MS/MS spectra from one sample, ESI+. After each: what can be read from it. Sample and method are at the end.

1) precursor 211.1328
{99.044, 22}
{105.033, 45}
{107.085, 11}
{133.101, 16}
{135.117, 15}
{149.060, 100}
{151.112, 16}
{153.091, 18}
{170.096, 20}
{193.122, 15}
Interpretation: Composition C12H19O3+; not identified further. RT = 4.7 min.
Peaks: m/z 99.044 C5H7O2+ | m/z 105.033 C7H5O+ | m/z 107.085 C8H11+ | m/z 133.101 C10H13+ | m/z 135.117 C10H15+ | m/z 149.060 C9H9O2+ | m/z 151.112 C10H15O+ | m/z 153.091 C9H13O2+ | m/z 193.122 C12H17O2+

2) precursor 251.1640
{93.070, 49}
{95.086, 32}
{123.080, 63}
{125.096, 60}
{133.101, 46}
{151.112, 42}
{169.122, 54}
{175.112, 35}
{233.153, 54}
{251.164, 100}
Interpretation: C15H23O3+; most likely C15H22O3 as [M+H]+. No structure assigned. RT = 4.7 min.
Candidates for C15H22O3 [M+H]+, with the chance of each: 0.40 2-cis,4-trans-xanthoxin, CC(C=CC12OC1(C)CC(O)CC2(C)C)=CC=O | 0.05 CC(C=CC12OC(CC1(C)C)CC2(C)O)=CC=O | 0.04 CC(=O)C=CC1C(C2(C)CCC(=O)O2)CC1(C)C | 0.03 pentadeca-3,12-diene-2,8,14-trione, CC(=O)C=CCCCC(=O)CCCC=CC(C)=O | 0.48 something else
Peaks: m/z 93.070 C7H9+ | m/z 95.086 C7H11+ | m/z 123.080 C8H11O+ | m/z 125.096 C8H13O+ | m/z 133.101 C10H13+ | m/z 151.112 C10H15O+ | m/z 169.122 C10H17O2+ | m/z 175.112 C12H15O+ | m/z 233.153 C15H21O2+ | m/z 251.164 C15H23O3+ precursor

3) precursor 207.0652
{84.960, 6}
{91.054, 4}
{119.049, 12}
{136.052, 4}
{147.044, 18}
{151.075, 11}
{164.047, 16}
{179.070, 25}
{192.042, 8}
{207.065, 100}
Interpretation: C11H11O4+; most likely C11H10O4 as [M+H]+. No structure assigned. RT = 4.7 min.
Peaks: m/z 91.054 C7H7+ | m/z 119.049 C8H7O+ | m/z 136.052 C8H8O2+• | m/z 147.044 C9H7O2+ | m/z 151.075 C9H11O2+ | m/z 164.047 C9H8O3+• | m/z 179.070 C10H11O3+ | m/z 192.042 C10H8O4+• | m/z 207.065 C11H11O4+ precursor

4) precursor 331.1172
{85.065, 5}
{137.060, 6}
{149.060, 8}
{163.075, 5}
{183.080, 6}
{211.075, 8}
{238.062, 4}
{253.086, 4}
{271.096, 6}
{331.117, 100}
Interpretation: C18H19O6+; most likely C18H18O6 as [M+H]+. No structure assigned. RT = 4.7 min.
Peaks: m/z 85.065 C5H9O+ | m/z 137.060 C8H9O2+ | m/z 149.060 C9H9O2+ | m/z 163.075 C10H11O2+ | m/z 183.080 C13H11O+ | m/z 211.075 C14H11O2+ | m/z 238.062 C15H10O3+• | m/z 253.086 C16H13O3+ | m/z 271.096 C16H15O4+ | m/z 331.117 C18H19O6+ precursor

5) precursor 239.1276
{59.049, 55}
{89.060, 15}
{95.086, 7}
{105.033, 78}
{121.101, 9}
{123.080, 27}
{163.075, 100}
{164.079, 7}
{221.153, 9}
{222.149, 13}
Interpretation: C13H19O4+; most likely C13H18O4 as [M+H]+. No structure assigned. RT = 4.7 min.
Candidates for C13H18O4 [M+H]+, with the chance of each: 0.10 1-(2-hydroxypropoxy)propan-2-yl benzoate, CC(O)COCC(C)OC(=O)c1ccccc1 | 0.90 something else
Peaks: m/z 59.049 C3H7O+ | m/z 89.060 C4H9O2+ | m/z 95.086 C7H11+ | m/z 105.033 C7H5O+ | m/z 121.101 C9H13+ | m/z 123.080 C8H11O+ | m/z 163.075 C10H11O2+

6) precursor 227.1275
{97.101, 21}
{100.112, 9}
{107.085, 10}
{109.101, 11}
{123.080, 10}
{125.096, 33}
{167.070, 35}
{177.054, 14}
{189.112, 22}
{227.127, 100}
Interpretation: Composition C12H19O4+; not identified further. Possibly formed in the source. RT = 4.8 min.
Peaks: m/z 97.101 C7H13+ | m/z 107.085 C8H11+ | m/z 109.101 C8H13+ | m/z 123.080 C8H11O+ | m/z 125.096 C8H13O+ | m/z 167.070 C9H11O3+ | m/z 189.112 C9H17O4+ | m/z 227.127 C12H19O4+ precursor

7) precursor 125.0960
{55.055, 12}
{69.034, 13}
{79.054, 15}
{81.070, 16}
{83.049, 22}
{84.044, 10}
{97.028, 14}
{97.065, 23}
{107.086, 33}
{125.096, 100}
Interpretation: Composition C8H13O+; not identified further. Co-elutes with scan 6, which gives this ion as a fragment: possibly formed in the source. RT = 4.8 min.
Peaks: m/z 55.055 C4H7+ | m/z 69.034 C4H5O+ | m/z 79.054 C6H7+ | m/z 81.070 C6H9+ | m/z 83.049 C5H7O+ | m/z 97.065 C6H9O+ | m/z 107.086 C8H11+ | m/z 125.096 C8H13O+ precursor

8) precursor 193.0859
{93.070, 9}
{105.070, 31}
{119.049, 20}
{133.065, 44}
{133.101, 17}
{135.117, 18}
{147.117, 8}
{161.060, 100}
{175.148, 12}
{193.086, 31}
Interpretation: Composition C11H13O3+; not identified further. RT = 4.8 min.
Peaks: m/z 93.070 C7H9+ | m/z 105.070 C8H9+ | m/z 119.049 C8H7O+ | m/z 133.065 C9H9O+ | m/z 161.060 C10H9O2+ | m/z 193.086 C11H13O3+ precursor

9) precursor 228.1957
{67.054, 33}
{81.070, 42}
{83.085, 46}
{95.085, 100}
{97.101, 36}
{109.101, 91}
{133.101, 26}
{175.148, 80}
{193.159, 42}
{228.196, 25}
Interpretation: Composition C13H26NO2+; not identified further. RT = 4.9 min.
Peaks: m/z 67.054 C5H7+ | m/z 81.070 C6H9+ | m/z 83.085 C6H11+ | m/z 95.085 C7H11+ | m/z 97.101 C7H13+ | m/z 109.101 C8H13+ | m/z 133.101 C10H13+ | m/z 175.148 C13H19+ | m/z 193.159 C13H21O+ | m/z 228.196 C13H26NO2+ precursor

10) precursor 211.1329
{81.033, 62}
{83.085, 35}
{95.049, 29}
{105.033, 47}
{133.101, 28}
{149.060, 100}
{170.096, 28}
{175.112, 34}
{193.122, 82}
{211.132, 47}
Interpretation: Composition C12H19O3+; not identified further. RT = 4.9 min.
Peaks: m/z 81.033 C5H5O+ | m/z 83.085 C6H11+ | m/z 95.049 C6H7O+ | m/z 105.033 C7H5O+ | m/z 133.101 C10H13+ | m/z 149.060 C9H9O2+ | m/z 175.112 C12H15O+ | m/z 193.122 C12H17O2+ | m/z 211.132 C12H19O3+ precursor

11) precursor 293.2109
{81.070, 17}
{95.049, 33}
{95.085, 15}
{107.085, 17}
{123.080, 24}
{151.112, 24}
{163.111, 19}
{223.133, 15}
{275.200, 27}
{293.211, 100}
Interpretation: Composition C18H29O3+; not identified further. RT = 4.9 min.
Peaks: m/z 81.070 C6H9+ | m/z 95.049 C6H7O+ | m/z 95.085 C7H11+ | m/z 107.085 C8H11+ | m/z 123.080 C8H11O+ | m/z 151.112 C10H15O+ | m/z 163.111 C11H15O+ | m/z 223.133 C13H19O3+ | m/z 275.200 C18H27O2+ | m/z 293.211 C18H29O3+ precursor

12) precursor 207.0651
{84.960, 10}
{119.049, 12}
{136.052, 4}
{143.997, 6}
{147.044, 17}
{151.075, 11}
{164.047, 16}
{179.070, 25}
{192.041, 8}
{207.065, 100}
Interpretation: Composition C11H11O4+; not identified further. RT = 4.9 min.
Peaks: m/z 119.049 C8H7O+ | m/z 136.052 C8H8O2+• | m/z 147.044 C9H7O2+ | m/z 151.075 C9H11O2+ | m/z 164.047 C9H8O3+• | m/z 179.070 C10H11O3+ | m/z 192.041 C10H8O4+• | m/z 207.065 C11H11O4+ precursor

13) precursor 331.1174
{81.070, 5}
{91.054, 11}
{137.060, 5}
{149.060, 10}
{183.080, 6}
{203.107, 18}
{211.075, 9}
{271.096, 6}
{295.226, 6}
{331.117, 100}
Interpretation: C18H19O6+; most likely C18H18O6 as [M+H]+. No structure assigned. RT = 4.9 min.
Peaks: m/z 81.070 C6H9+ | m/z 91.054 C7H7+ | m/z 137.060 C8H9O2+ | m/z 149.060 C9H9O2+ | m/z 183.080 C13H11O+ | m/z 203.107 C13H15O2+ | m/z 211.075 C14H11O2+ | m/z 271.096 C16H15O4+ | m/z 331.117 C18H19O6+ precursor

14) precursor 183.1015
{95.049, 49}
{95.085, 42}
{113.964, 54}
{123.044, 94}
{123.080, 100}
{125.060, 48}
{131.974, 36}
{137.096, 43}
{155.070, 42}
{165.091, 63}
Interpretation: Composition C10H15O3+; not identified further. RT = 4.9 min.
Peaks: m/z 95.049 C6H7O+ | m/z 95.085 C7H11+ | m/z 123.044 C7H7O2+ | m/z 123.080 C8H11O+ | m/z 125.060 C7H9O2+ | m/z 137.096 C9H13O+ | m/z 155.070 C8H11O3+ | m/z 165.091 C10H13O2+

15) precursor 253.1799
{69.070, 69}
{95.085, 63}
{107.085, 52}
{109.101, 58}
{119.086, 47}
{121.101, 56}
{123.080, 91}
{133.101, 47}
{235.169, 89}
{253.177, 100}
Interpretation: Level 3: related to the [M+H]+ ion of b-Caryophyllene oxide, C=C1CCC2OC2(C)CCC2C1CC2(C)C, with +O2 (+31.9898 Da). 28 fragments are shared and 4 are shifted. Formula C15H24O3, [M+H]+. The link is tentative. RT = 4.9 min.
Peaks: m/z 69.070 C5H9+ | m/z 95.085 C7H11+ | m/z 107.085 C8H11+ | m/z 109.101 C8H13+ | m/z 119.086 C9H11+ | m/z 121.101 C9H13+ | m/z 123.080 C8H11O+ | m/z 133.101 C10H13+ | m/z 235.169 C15H23O2+ | m/z 253.177 C15H25O3+ precursor

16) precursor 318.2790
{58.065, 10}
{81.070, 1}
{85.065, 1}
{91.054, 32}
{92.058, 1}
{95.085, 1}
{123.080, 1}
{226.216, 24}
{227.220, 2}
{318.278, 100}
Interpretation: C21H36NO+; most likely C21H36NO as [M]+. No structure assigned. RT = 4.9 min.
Candidates for C21H36NO [M]+, with the chance of each: 0.23 CC(=O)CCCCCCCCCC[N+](C)(C)Cc1ccccc1 (in silico) | 0.77 something else
Peaks: m/z 58.065 C3H8N+ | m/z 91.054 C7H7+ | m/z 226.216 C14H28NO+ | m/z 318.278 C21H36NO+ precursor

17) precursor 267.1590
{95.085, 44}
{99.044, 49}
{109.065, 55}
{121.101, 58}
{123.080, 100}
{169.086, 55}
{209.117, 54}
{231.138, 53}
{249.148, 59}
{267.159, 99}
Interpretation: Composition C15H23O4+; not identified further. RT = 4.9 min.
Peaks: m/z 95.085 C7H11+ | m/z 99.044 C5H7O2+ | m/z 109.065 C7H9O+ | m/z 121.101 C9H13+ | m/z 123.080 C8H11O+ | m/z 169.086 C9H13O3+ | m/z 209.117 C12H17O3+ | m/z 231.138 C15H19O2+ | m/z 249.148 C15H21O3+ | m/z 267.159 C15H23O4+ precursor

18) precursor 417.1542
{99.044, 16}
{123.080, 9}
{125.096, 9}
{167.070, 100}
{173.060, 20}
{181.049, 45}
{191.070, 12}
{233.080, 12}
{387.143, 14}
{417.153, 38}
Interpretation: Composition C22H25O8+; not identified further. RT = 4.9 min.
Peaks: m/z 99.044 C5H7O2+ | m/z 123.080 C8H11O+ | m/z 125.096 C8H13O+ | m/z 167.070 C9H11O3+ | m/z 173.060 C11H9O2+ | m/z 181.049 C9H9O4+ | m/z 191.070 C11H11O3+ | m/z 233.080 C13H13O4+ | m/z 387.143 C21H23O7+ | m/z 417.153 C22H25O8+ precursor

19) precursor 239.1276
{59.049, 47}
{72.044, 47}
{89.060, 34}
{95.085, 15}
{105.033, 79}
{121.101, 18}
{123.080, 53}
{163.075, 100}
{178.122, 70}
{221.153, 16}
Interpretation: C13H19O4+; most likely C13H18O4 as [M+H]+. No structure assigned. RT = 5.0 min.
Peaks: m/z 59.049 C3H7O+ | m/z 89.060 C4H9O2+ | m/z 95.085 C7H11+ | m/z 105.033 C7H5O+ | m/z 121.101 C9H13+ | m/z 123.080 C8H11O+ | m/z 163.075 C10H11O2+

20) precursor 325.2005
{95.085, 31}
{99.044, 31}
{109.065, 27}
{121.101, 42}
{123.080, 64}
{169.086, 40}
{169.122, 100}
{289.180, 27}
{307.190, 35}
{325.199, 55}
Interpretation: Composition C18H29O5+; not identified further. RT = 5.0 min.
Peaks: m/z 95.085 C7H11+ | m/z 99.044 C5H7O2+ | m/z 109.065 C7H9O+ | m/z 121.101 C9H13+ | m/z 123.080 C8H11O+ | m/z 169.086 C9H13O3+ | m/z 169.122 C10H17O2+ | m/z 289.180 C18H25O3+ | m/z 307.190 C18H27O4+ | m/z 325.199 C18H29O5+ precursor

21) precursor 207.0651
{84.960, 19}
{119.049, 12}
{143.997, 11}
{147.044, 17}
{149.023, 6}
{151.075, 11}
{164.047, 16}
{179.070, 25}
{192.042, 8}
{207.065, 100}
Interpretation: C11H11O4+; most likely C11H10O4 as [M+H]+. No structure assigned. RT = 5.1 min.
Peaks: m/z 119.049 C8H7O+ | m/z 147.044 C9H7O2+ | m/z 149.023 C8H5O3+ | m/z 151.075 C9H11O2+ | m/z 164.047 C9H8O3+• | m/z 179.070 C10H11O3+ | m/z 192.042 C10H8O4+• | m/z 207.065 C11H11O4+ precursor

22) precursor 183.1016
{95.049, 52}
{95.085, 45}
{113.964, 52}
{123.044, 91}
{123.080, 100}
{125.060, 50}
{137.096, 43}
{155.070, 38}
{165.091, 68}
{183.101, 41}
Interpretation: Composition C10H15O3+; not identified further. RT = 5.1 min.
Peaks: m/z 95.049 C6H7O+ | m/z 95.085 C7H11+ | m/z 123.044 C7H7O2+ | m/z 123.080 C8H11O+ | m/z 125.060 C7H9O2+ | m/z 137.096 C9H13O+ | m/z 155.070 C8H11O3+ | m/z 165.091 C10H13O2+ | m/z 183.101 C10H15O3+ precursor

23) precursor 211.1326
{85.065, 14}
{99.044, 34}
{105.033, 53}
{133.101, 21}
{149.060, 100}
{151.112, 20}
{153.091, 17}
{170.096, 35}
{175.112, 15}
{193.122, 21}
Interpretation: C12H19O3+; most likely C12H18O3 as [M+H]+. No structure assigned. RT = 5.1 min.
Peaks: m/z 85.065 C5H9O+ | m/z 99.044 C5H7O2+ | m/z 105.033 C7H5O+ | m/z 133.101 C10H13+ | m/z 149.060 C9H9O2+ | m/z 151.112 C10H15O+ | m/z 153.091 C9H13O2+ | m/z 175.112 C12H15O+ | m/z 193.122 C12H17O2+

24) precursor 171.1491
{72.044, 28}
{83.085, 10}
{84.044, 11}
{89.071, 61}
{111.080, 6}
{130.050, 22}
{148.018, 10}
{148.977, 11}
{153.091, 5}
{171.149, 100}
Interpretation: C9H19N2O+; most likely C9H18N2O as [M+H]+. No structure assigned. RT = 5.2 min.
Candidates for C9H18N2O [M+H]+, with the chance of each: 0.14 3-Cyclohexyl-1,1-dimethylurea, CN(C)C(=O)NC1CCCCC1 | 0.86 something else
Peaks: m/z 72.044 C3H6NO+ | m/z 83.085 C6H11+ | m/z 84.044 C4H6NO+ | m/z 89.071 C3H9N2O+ | m/z 111.080 C7H11O+ | m/z 171.149 C9H19N2O+ precursor

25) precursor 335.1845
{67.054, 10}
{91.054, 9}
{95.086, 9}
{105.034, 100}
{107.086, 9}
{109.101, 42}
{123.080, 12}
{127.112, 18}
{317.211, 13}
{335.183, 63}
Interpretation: Tentative composition C19H27O5+. RT = 5.2 min.
Peaks: m/z 67.054 C5H7+ | m/z 91.054 C7H7+ | m/z 95.086 C7H11+ | m/z 105.034 C7H5O+ | m/z 107.086 C8H11+ | m/z 109.101 C8H13+ | m/z 123.080 C8H11O+ | m/z 127.112 C8H15O+ | m/z 335.183 C19H27O5+ precursor

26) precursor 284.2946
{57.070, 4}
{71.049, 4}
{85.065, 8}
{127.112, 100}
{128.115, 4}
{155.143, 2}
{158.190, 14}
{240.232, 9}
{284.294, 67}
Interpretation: Composition C18H38NO+; not identified further. RT = 5.3 min.
Peaks: m/z 57.070 C4H9+ | m/z 71.049 C4H7O+ | m/z 85.065 C5H9O+ | m/z 127.112 C8H15O+ | m/z 158.190 C10H24N+ | m/z 240.232 C15H30NO+ | m/z 284.294 C18H38NO+ precursor

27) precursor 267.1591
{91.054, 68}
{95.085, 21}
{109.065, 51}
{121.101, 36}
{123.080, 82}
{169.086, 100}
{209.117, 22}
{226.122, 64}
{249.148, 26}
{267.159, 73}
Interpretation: Composition C15H23O4+; not identified further. RT = 5.3 min.
Peaks: m/z 91.054 C7H7+ | m/z 95.085 C7H11+ | m/z 109.065 C7H9O+ | m/z 121.101 C9H13+ | m/z 123.080 C8H11O+ | m/z 169.086 C9H13O3+ | m/z 209.117 C12H17O3+ | m/z 249.148 C15H21O3+ | m/z 267.159 C15H23O4+ precursor

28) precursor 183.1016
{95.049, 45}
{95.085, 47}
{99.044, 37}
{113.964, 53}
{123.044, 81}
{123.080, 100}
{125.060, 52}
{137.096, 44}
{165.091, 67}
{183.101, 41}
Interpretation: Composition C10H15O3+; not identified further. RT = 5.3 min.
Peaks: m/z 95.049 C6H7O+ | m/z 95.085 C7H11+ | m/z 99.044 C5H7O2+ | m/z 123.044 C7H7O2+ | m/z 123.080 C8H11O+ | m/z 125.060 C7H9O2+ | m/z 137.096 C9H13O+ | m/z 165.091 C10H13O2+ | m/z 183.101 C10H15O3+ precursor

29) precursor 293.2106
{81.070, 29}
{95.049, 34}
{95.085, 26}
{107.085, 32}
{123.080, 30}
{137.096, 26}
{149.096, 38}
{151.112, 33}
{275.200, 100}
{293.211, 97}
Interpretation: Composition C18H29O3+; not identified further. RT = 5.4 min.
Peaks: m/z 81.070 C6H9+ | m/z 95.049 C6H7O+ | m/z 95.085 C7H11+ | m/z 107.085 C8H11+ | m/z 123.080 C8H11O+ | m/z 137.096 C9H13O+ | m/z 149.096 C10H13O+ | m/z 151.112 C10H15O+ | m/z 275.200 C18H27O2+ | m/z 293.211 C18H29O3+ precursor

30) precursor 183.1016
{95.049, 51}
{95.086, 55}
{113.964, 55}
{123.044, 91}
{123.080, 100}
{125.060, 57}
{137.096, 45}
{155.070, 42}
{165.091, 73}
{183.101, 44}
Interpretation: Composition C10H15O3+; not identified further. RT = 5.5 min.
Peaks: m/z 95.049 C6H7O+ | m/z 95.086 C7H11+ | m/z 123.044 C7H7O2+ | m/z 123.080 C8H11O+ | m/z 125.060 C7H9O2+ | m/z 137.096 C9H13O+ | m/z 155.070 C8H11O3+ | m/z 165.091 C10H13O2+ | m/z 183.101 C10H15O3+ precursor

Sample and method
Source given for the study: built environment
Acquired on: Q Exactive
Method: C18 positive ESI Q Exactive Plus
Surface location: floor_office
Extract: 50% ethanol
Material: cloth surface swab
Setting: research building
Study: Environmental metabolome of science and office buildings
Tags: built environment
Accession: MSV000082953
